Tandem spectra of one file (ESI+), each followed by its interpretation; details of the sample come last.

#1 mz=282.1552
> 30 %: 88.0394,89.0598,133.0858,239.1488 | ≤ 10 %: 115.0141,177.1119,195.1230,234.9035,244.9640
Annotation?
The ion is C11H24NO7+. Class: Carboxylic acids and derivatives. Estimated probability 1.00. RT = 74 s.
Annotated peaks: m/z 239.1488 C10H23O6+ | m/z 195.1230 C8H19O5+ | m/z 177.1119 C8H17O4+ | m/z 133.0858 C6H13O3+ | m/z 89.0598 C4H9O2+ | m/z 88.0394 C3H6NO2+

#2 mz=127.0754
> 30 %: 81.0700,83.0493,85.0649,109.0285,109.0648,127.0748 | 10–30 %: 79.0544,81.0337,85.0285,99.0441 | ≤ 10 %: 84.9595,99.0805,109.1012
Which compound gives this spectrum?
The ion is C7H11O2+. Estimated probability 1.00. RT = 84 s.
Annotated peaks: m/z 127.0748 C7H11O2+ (precursor) | m/z 109.0648 C7H9O+ | m/z 99.0805 C6H11O+ | m/z 99.0441 C5H7O2+ | m/z 85.0649 C5H9O+ | m/z 85.0285 C4H5O2+ | m/z 83.0493 C5H7O+ | m/z 81.0700 C6H9+ | m/z 81.0337 C5H5O+ | m/z 79.0544 C6H7+

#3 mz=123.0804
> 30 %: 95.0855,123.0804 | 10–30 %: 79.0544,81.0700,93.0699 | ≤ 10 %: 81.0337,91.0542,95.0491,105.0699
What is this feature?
The ion is C8H11O+. Estimated probability 1.00. RT = 85 s.
Annotated peaks: m/z 123.0804 C8H11O+ (precursor) | m/z 105.0699 C8H9+ | m/z 95.0855 C7H11+ | m/z 95.0491 C6H7O+ | m/z 93.0699 C7H9+ | m/z 91.0542 C7H7+ | m/z 81.0700 C6H9+ | m/z 81.0337 C5H5O+ | m/z 79.0544 C6H7+

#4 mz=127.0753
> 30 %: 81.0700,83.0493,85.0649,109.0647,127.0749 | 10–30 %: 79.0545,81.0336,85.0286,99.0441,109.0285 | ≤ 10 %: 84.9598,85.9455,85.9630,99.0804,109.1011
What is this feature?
The ion is C7H11O2+. Estimated probability 1.00. RT = 79 s.
Annotated peaks: m/z 127.0749 C7H11O2+ (precursor) | m/z 109.0647 C7H9O+ | m/z 99.0804 C6H11O+ | m/z 99.0441 C5H7O2+ | m/z 85.0649 C5H9O+ | m/z 85.0286 C4H5O2+ | m/z 83.0493 C5H7O+ | m/z 81.0700 C6H9+ | m/z 81.0336 C5H5O+ | m/z 79.0545 C6H7+

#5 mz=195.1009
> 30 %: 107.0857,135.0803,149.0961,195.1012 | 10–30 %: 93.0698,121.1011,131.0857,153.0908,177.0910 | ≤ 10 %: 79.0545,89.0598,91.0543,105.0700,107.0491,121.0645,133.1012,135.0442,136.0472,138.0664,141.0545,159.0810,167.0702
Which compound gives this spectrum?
The ion is C11H15O3+. Estimated probability 1.00. RT = 83 s.
Annotated peaks: m/z 195.1012 C11H15O3+ (precursor) | m/z 177.0910 C11H13O2+ | m/z 167.0702 C9H11O3+ | m/z 159.0810 C11H11O+ | m/z 153.0908 C9H13O2+ | m/z 149.0961 C10H13O+ | m/z 141.0545 C7H9O3+ | m/z 135.0803 C9H11O+ | m/z 135.0442 C8H7O2+ | m/z 133.1012 C10H13+ | m/z 131.0857 C10H11+ | m/z 121.1011 C9H13+ | m/z 121.0645 C8H9O+ | m/z 107.0857 C8H11+ | m/z 107.0491 C7H7O+ | m/z 105.0700 C8H9+ | m/z 93.0698 C7H9+ | m/z 91.0543 C7H7+ | m/z 79.0545 C6H7+

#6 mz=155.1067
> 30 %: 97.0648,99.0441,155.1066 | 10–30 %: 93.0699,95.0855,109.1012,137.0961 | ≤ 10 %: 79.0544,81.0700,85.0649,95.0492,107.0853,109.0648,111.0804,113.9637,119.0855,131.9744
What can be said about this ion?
The ion is C9H15O2+. Estimated probability 1.00. RT = 88 s.
Annotated peaks: m/z 155.1066 C9H15O2+ (precursor) | m/z 137.0961 C9H13O+ | m/z 109.1012 C8H13+ | m/z 109.0648 C7H9O+ | m/z 99.0441 C5H7O2+ | m/z 97.0648 C6H9O+ | m/z 95.0855 C7H11+ | m/z 95.0492 C6H7O+ | m/z 93.0699 C7H9+ | m/z 85.0649 C5H9O+

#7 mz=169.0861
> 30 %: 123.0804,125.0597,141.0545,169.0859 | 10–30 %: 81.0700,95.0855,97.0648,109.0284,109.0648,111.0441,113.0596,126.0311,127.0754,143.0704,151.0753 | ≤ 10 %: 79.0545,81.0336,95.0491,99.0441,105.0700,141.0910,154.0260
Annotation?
C9H13O3+; most likely C9H12O3 as [M+H]+. No structure assigned. Estimated probability 0.85. RT = 87 s.
Annotated peaks: m/z 169.0859 C9H13O3+ (precursor) | m/z 151.0753 C9H11O2+ | m/z 143.0704 C7H11O3+ | m/z 141.0910 C8H13O2+ | m/z 141.0545 C7H9O3+ | m/z 127.0754 C7H11O2+ | m/z 126.0311 C6H6O3+• | m/z 125.0597 C7H9O2+ | m/z 123.0804 C8H11O+ | m/z 113.0596 C6H9O2+ | m/z 111.0441 C6H7O2+ | m/z 109.0648 C7H9O+ | m/z 109.0284 C6H5O2+ | m/z 105.0700 C8H9+ | m/z 99.0441 C5H7O2+ | m/z 97.0648 C6H9O+ | m/z 95.0855 C7H11+ | m/z 95.0491 C6H7O+ | m/z 81.0700 C6H9+ | m/z 81.0336 C5H5O+ | m/z 79.0545 C6H7+
Ranked candidates for C9H12O3 [M+H]+: 0.17 Epoxyoxophorone, CC1(C)CC(=O)C2OC2(C)C1=O | 0.05 1-(2-oxocyclohexyl)propane-1,2-dione, CC(=O)C(=O)C1CCCCC1=O | 0.78 other

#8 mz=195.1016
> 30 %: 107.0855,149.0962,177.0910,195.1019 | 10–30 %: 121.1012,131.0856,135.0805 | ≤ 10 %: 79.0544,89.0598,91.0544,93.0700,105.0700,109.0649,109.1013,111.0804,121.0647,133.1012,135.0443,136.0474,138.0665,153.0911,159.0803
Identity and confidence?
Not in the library, but it fragments like Loliolide (CC1(C)CC(O)CC2(C)OC(=O)C=C12) offset by -2.0157 = -H2. Ion C11H15O3+, neutral C11H14O3. Reads as two fewer hydrogens (one more ring or double bond). Treat the relationship as a lead only. RT = 77 s.
Annotated peaks: m/z 195.1019 C11H15O3+ (precursor) | m/z 177.0910 C11H13O2+ | m/z 159.0803 C11H11O+ | m/z 149.0962 C10H13O+ | m/z 135.0805 C9H11O+ | m/z 135.0443 C8H7O2+ | m/z 133.1012 C10H13+ | m/z 131.0856 C10H11+ | m/z 121.1012 C9H13+ | m/z 121.0647 C8H9O+ | m/z 109.1013 C8H13+ | m/z 109.0649 C7H9O+ | m/z 107.0855 C8H11+ | m/z 105.0700 C8H9+ | m/z 93.0700 C7H9+ | m/z 91.0544 C7H7+ | m/z 79.0544 C6H7+

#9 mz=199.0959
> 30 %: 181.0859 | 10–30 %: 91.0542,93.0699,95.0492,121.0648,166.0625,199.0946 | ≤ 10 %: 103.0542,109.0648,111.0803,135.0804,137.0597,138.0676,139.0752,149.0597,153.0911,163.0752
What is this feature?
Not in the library, but it fragments like Methylxanthoxylin (COc1cc(OC)c(C(C)=O)c(O)c1C) offset by -12.0000 = -C. Likely C10H14O4, observed as [M+H]+. The formula is firmer than the structure. RT = 83 s.
Annotated peaks: m/z 199.0946 C10H15O4+ (precursor) | m/z 181.0859 C10H13O3+ | m/z 166.0625 C9H10O3+• | m/z 163.0752 C10H11O2+ | m/z 153.0911 C9H13O2+ | m/z 149.0597 C9H9O2+ | m/z 139.0752 C8H11O2+ | m/z 137.0597 C8H9O2+ | m/z 135.0804 C9H11O+ | m/z 121.0648 C8H9O+ | m/z 109.0648 C7H9O+ | m/z 103.0542 C8H7+ | m/z 95.0492 C6H7O+ | m/z 93.0699 C7H9+ | m/z 91.0542 C7H7+

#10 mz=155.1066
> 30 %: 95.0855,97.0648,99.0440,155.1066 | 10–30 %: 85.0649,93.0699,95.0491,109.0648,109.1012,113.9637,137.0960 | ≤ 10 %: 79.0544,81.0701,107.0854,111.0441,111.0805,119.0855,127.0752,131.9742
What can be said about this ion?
The ion is C9H15O2+. Estimated probability 1.00. RT = 82 s.
Annotated peaks: m/z 155.1066 C9H15O2+ (precursor) | m/z 137.0960 C9H13O+ | m/z 111.0805 C7H11O+ | m/z 111.0441 C6H7O2+ | m/z 109.1012 C8H13+ | m/z 109.0648 C7H9O+ | m/z 99.0440 C5H7O2+ | m/z 97.0648 C6H9O+ | m/z 95.0855 C7H11+ | m/z 95.0491 C6H7O+ | m/z 93.0699 C7H9+ | m/z 85.0649 C5H9O+ | m/z 81.0701 C6H9+ | m/z 79.0544 C6H7+

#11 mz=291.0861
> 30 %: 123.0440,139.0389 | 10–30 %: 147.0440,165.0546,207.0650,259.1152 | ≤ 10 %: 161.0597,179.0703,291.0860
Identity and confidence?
C15H14O6, seen as [M+H]+. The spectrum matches epicatechin, Oc1cc(O)c2c(c1)OC(c1ccc(O)c(O)c1)C(O)C2 (MSI level 2). Ambiguous: 3`,4,4`,5,7-Pentahydroxyflavan (Oc1cc(O)c2c(c1)OC(c1ccc(O)c(O)c1)CC2O) fits too. Compound class: Flavonoids. RT = 76 s.
Annotated peaks: m/z 291.0860 C15H15O6+ (precursor) | m/z 207.0650 C11H11O4+ | m/z 179.0703 C10H11O3+ | m/z 165.0546 C9H9O3+ | m/z 161.0597 C10H9O2+ | m/z 147.0440 C9H7O2+ | m/z 139.0389 C7H7O3+ | m/z 123.0440 C7H7O2+

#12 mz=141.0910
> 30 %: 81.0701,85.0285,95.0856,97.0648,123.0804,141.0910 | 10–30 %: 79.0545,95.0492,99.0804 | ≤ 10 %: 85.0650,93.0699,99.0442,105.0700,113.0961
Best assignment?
The ion is C8H13O2+. Estimated probability 1.00. RT = 75 s.
Annotated peaks: m/z 141.0910 C8H13O2+ (precursor) | m/z 123.0804 C8H11O+ | m/z 113.0961 C7H13O+ | m/z 105.0700 C8H9+ | m/z 99.0804 C6H11O+ | m/z 97.0648 C6H9O+ | m/z 95.0856 C7H11+ | m/z 95.0492 C6H7O+ | m/z 93.0699 C7H9+ | m/z 85.0285 C4H5O2+ | m/z 81.0701 C6H9+ | m/z 79.0545 C6H7+
Ranked candidates: 0.22 3-(oxan-2-yl)propanoic acid, O=C(O)CCC1CCCCO1 as [M+H-H2O]+ | 0.10 Dimedone, CC1(C)CC(=O)CC(=O)C1 as [M+H]+ | 0.06 5-(1-hydroxy-2-methylpropyl)oxolan-2-one, CC(C)C(O)C1CCC(=O)O1 as [M+H-H2O]+ | 0.62 other

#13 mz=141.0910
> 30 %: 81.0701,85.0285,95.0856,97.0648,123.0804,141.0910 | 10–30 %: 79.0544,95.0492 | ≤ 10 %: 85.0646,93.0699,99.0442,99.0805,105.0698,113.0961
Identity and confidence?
The ion is C8H13O2+. Estimated probability 1.00. RT = 81 s.
Annotated peaks: m/z 141.0910 C8H13O2+ (precursor) | m/z 123.0804 C8H11O+ | m/z 99.0805 C6H11O+ | m/z 97.0648 C6H9O+ | m/z 95.0856 C7H11+ | m/z 95.0492 C6H7O+ | m/z 93.0699 C7H9+ | m/z 85.0285 C4H5O2+ | m/z 81.0701 C6H9+ | m/z 79.0544 C6H7+
Ranked candidates: 0.11 3-(oxan-2-yl)propanoic acid, O=C(O)CCC1CCCCO1 as [M+H-H2O]+ | 0.10 Dimedone, CC1(C)CC(=O)CC(=O)C1 as [M+H]+ | 0.06 5-(1-hydroxy-2-methylpropyl)oxolan-2-one, CC(C)C(O)C1CCC(=O)O1 as [M+H-H2O]+ | 0.73 other

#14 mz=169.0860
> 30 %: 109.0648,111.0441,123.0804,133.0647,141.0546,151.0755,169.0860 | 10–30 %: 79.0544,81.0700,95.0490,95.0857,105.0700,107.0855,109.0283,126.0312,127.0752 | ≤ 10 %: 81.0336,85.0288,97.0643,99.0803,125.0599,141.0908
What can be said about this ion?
The ion is C9H13O3+. Estimated probability 1.00. RT = 77 s.
Annotated peaks: m/z 169.0860 C9H13O3+ (precursor) | m/z 151.0755 C9H11O2+ | m/z 141.0908 C8H13O2+ | m/z 141.0546 C7H9O3+ | m/z 133.0647 C9H9O+ | m/z 127.0752 C7H11O2+ | m/z 126.0312 C6H6O3+• | m/z 125.0599 C7H9O2+ | m/z 123.0804 C8H11O+ | m/z 111.0441 C6H7O2+ | m/z 109.0648 C7H9O+ | m/z 109.0283 C6H5O2+ | m/z 107.0855 C8H11+ | m/z 105.0700 C8H9+ | m/z 99.0803 C6H11O+ | m/z 97.0643 C6H9O+ | m/z 95.0857 C7H11+ | m/z 95.0490 C6H7O+ | m/z 85.0288 C4H5O2+ | m/z 81.0700 C6H9+ | m/z 81.0336 C5H5O+ | m/z 79.0544 C6H7+

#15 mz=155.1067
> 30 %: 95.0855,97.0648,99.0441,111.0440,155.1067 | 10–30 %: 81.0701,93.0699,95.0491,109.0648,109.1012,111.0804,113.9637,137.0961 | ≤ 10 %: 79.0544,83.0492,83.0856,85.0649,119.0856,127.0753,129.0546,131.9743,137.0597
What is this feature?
The ion is C9H15O2+. Estimated probability 1.00. RT = 76 s.
Annotated peaks: m/z 155.1067 C9H15O2+ (precursor) | m/z 137.0961 C9H13O+ | m/z 127.0753 C7H11O2+ | m/z 119.0856 C9H11+ | m/z 111.0804 C7H11O+ | m/z 111.0440 C6H7O2+ | m/z 109.1012 C8H13+ | m/z 109.0648 C7H9O+ | m/z 99.0441 C5H7O2+ | m/z 97.0648 C6H9O+ | m/z 95.0855 C7H11+ | m/z 95.0491 C6H7O+ | m/z 93.0699 C7H9+ | m/z 85.0649 C5H9O+ | m/z 83.0856 C6H11+ | m/z 83.0492 C5H7O+ | m/z 81.0701 C6H9+ | m/z 79.0544 C6H7+

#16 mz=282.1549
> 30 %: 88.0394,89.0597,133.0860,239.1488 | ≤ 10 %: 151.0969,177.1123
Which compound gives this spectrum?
The ion is C11H24NO7+. Class: Carboxylic acids and derivatives. Estimated probability 1.00. RT = 80 s.
Annotated peaks: m/z 239.1488 C10H23O6+ | m/z 177.1123 C8H17O4+ | m/z 133.0860 C6H13O3+ | m/z 89.0597 C4H9O2+ | m/z 88.0394 C3H6NO2+

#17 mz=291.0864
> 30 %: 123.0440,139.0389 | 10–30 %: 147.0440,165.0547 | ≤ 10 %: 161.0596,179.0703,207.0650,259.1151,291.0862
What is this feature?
[M+H]+, C15H14O6, Oc1cc(O)c2c(c1)OC(c1ccc(O)c(O)c1)C(O)C2, epicatechin [level 2] Ambiguous: 3`,4,4`,5,7-Pentahydroxyflavan (Oc1cc(O)c2c(c1)OC(c1ccc(O)c(O)c1)CC2O) fits too. RT = 82 s.
Annotated peaks: m/z 291.0862 C15H15O6+ (precursor) | m/z 207.0650 C11H11O4+ | m/z 179.0703 C10H11O3+ | m/z 165.0547 C9H9O3+ | m/z 161.0596 C10H9O2+ | m/z 147.0440 C9H7O2+ | m/z 139.0389 C7H7O3+ | m/z 123.0440 C7H7O2+

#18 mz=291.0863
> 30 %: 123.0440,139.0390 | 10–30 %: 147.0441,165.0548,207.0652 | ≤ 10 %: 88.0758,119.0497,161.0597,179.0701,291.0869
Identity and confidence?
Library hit: epicatechin; C15H14O6; [M+H]+; Oc1cc(O)c2c(c1)OC(c1ccc(O)c(O)c1)C(O)C2. The spectrum does not separate it from 3`,4,4`,5,7-Pentahydroxyflavan (Oc1cc(O)c2c(c1)OC(c1ccc(O)c(O)c1)CC2O). RT = 87 s.
Annotated peaks: m/z 291.0869 C15H15O6+ (precursor) | m/z 207.0652 C11H11O4+ | m/z 179.0701 C10H11O3+ | m/z 165.0548 C9H9O3+ | m/z 161.0597 C10H9O2+ | m/z 147.0441 C9H7O2+ | m/z 139.0390 C7H7O3+ | m/z 123.0440 C7H7O2+ | m/z 119.0497 C8H7O+

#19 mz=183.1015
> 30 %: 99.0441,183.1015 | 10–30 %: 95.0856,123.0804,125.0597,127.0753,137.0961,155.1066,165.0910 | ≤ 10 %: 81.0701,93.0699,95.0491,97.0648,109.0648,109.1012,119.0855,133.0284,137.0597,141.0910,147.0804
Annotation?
The ion is C10H15O3+. Estimated probability 1.00. RT = 79 s.
Annotated peaks: m/z 183.1015 C10H15O3+ (precursor) | m/z 165.0910 C10H13O2+ | m/z 155.1066 C9H15O2+ | m/z 147.0804 C10H11O+ | m/z 141.0910 C8H13O2+ | m/z 137.0961 C9H13O+ | m/z 127.0753 C7H11O2+ | m/z 125.0597 C7H9O2+ | m/z 123.0804 C8H11O+ | m/z 119.0855 C9H11+ | m/z 109.1012 C8H13+ | m/z 99.0441 C5H7O2+ | m/z 97.0648 C6H9O+ | m/z 95.0856 C7H11+ | m/z 95.0491 C6H7O+ | m/z 93.0699 C7H9+ | m/z 81.0701 C6H9+

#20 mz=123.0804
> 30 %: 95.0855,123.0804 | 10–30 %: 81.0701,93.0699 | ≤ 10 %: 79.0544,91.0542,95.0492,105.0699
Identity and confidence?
The ion is C8H11O+. Estimated probability 1.00. RT = 74 s.
Annotated peaks: m/z 123.0804 C8H11O+ (precursor) | m/z 105.0699 C8H9+ | m/z 95.0855 C7H11+ | m/z 95.0492 C6H7O+ | m/z 93.0699 C7H9+ | m/z 91.0542 C7H7+ | m/z 81.0701 C6H9+ | m/z 79.0544 C6H7+

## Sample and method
Organism listed for the study: Homo sapiens
Instrument: Q Exactive
Extract: ethanol
Setting: house
Material: surface swab
Data set: Homechem LCMS data
Keywords: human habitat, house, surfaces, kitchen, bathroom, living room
